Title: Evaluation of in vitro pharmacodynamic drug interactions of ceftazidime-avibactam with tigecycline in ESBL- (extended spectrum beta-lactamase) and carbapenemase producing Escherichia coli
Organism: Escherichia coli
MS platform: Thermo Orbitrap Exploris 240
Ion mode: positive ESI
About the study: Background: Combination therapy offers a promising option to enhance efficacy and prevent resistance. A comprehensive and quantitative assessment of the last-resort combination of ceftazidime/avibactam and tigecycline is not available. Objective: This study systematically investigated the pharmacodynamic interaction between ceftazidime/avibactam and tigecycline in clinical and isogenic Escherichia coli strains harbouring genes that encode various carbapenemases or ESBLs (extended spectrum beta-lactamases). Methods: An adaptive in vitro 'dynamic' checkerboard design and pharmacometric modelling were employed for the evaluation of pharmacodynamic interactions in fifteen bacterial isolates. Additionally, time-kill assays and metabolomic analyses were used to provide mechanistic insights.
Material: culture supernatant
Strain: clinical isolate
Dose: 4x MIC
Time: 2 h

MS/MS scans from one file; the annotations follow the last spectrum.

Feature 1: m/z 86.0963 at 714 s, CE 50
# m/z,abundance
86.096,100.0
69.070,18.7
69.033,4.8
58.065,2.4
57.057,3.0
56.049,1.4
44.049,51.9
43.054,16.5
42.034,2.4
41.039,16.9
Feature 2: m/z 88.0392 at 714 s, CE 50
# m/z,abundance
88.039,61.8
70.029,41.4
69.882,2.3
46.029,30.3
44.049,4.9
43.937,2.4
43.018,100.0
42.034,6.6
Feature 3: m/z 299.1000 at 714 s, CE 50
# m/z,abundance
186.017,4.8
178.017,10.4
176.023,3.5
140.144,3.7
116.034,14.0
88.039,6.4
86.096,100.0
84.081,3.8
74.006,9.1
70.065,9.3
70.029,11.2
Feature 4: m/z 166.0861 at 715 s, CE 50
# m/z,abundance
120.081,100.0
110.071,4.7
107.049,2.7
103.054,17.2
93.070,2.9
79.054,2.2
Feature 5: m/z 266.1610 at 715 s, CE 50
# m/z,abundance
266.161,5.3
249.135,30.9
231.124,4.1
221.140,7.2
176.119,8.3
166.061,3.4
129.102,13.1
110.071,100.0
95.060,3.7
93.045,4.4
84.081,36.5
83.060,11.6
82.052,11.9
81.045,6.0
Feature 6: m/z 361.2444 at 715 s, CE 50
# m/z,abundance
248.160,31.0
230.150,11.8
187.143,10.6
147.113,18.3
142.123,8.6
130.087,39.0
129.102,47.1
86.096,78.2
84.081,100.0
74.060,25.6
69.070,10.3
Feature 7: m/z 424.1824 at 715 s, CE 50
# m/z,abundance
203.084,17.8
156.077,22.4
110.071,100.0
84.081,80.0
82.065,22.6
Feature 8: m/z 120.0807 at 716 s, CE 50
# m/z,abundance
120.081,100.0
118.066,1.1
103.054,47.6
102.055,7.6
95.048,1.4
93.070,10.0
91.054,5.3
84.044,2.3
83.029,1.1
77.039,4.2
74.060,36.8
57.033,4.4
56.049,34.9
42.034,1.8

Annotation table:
1 (86.0963): Ion formula C5H12N+; adduct and structure open. Possibly formed in the source.
Assigned peaks: 41.039 C3H5+ | 42.034 C2H4N+ | 43.054 C3H7+ | 44.049 C2H6N+ | 58.065 C3H8N+ | 69.070 C5H9+ | 86.096 precursor
2 (88.0392): Ion formula C3H6NO2+; adduct and structure open. Possibly formed in the source.
Assigned peaks: 42.034 C2H4N+ | 43.018 C2H3O+ | 44.049 C2H6N+ | 46.029 CH4NO+ | 70.029 C3H4NO+ | 88.039 precursor
3 (299.1000): Likely formula C9H19N2O7P ([M+H]+, ion C9H20N2O7P+).
Assigned peaks: 70.029 C3H4NO+ | 70.065 C4H8N+ | 86.096 C5H12N+ | 88.039 C3H6NO2+ | 116.034 C4H6NO3+
Possible structures for C9H19N2O7P [M+H]+ (probability): CCC(C)C(N)C(=O)NC(COP(=O)(O)O)C(=O)O (in silico) 0.19 | CC(C)CC(N)C(=O)NC(COP(=O)(O)O)C(=O)O (in silico) 0.04 | other 0.77
4 (166.0861): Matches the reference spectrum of Phenylalanine. Formula C9H11NO2, ion [M+H]+, structure NC(Cc1ccccc1)C(=O)O.
Assigned peaks: 79.054 C6H7+ | 93.070 C7H9+ | 103.054 C8H7+ | 107.049 C7H7O+ | 120.081 C8H10N+
5 (266.1610): Ion formula C12H20N5O2+; adduct and structure open. Likely class: Carboxylic acids and derivatives.
Assigned peaks: 81.045 C4H5N2+ | 83.060 C4H7N2+ | 84.081 C5H10N+ | 93.045 C5H5N2+ | 110.071 C5H8N3+ | 129.102 C6H13N2O+ | 176.119 C10H14N3+ | 231.124 C12H15N4O+ | 249.135 C12H17N4O2+ | 266.161 precursor
6 (361.2444): Likely formula C16H32N4O5 ([M+H]+, ion C16H33N4O5+). Likely class: Polypeptides.
Assigned peaks: 69.070 C5H9+ | 74.060 C3H8NO+ | 84.081 C5H10N+ | 86.096 C5H12N+ | 129.102 C6H13N2O+ | 130.087 C6H12NO2+ | 142.123 C8H16NO+ | 147.113 C6H15N2O2+ | 230.150 C10H20N3O3+ | 248.160 C10H22N3O4+
Possible structures for C16H32N4O5 [M+H]+ (probability): isoleucylthreonyllysine, CCC(C)C(N)C(=O)NC(C(=O)NC(CCCCN)C(=O)O)C(C)O 0.47 | leucylthreonyllysine, CC(C)CC(N)C(=O)NC(C(=O)NC(CCCCN)C(=O)O)C(C)O 0.05 | other 0.48
7 (424.1824): Ion formula C18H26N5O7+; adduct and structure open. Another ion of the same compound would help confirm this.
Assigned peaks: 82.065 C5H8N+ | 84.081 C5H10N+ | 110.071 C5H8N3+ | 156.077 C6H10N3O2+
8 (120.0807): Ion formula C8H10N+; adduct and structure open. Possibly formed in the source.
Assigned peaks: 56.049 C3H6N+ | 77.039 C6H5+ | 91.054 C7H7+ | 93.070 C7H9+ | 103.054 C8H7+ | 120.081 precursor
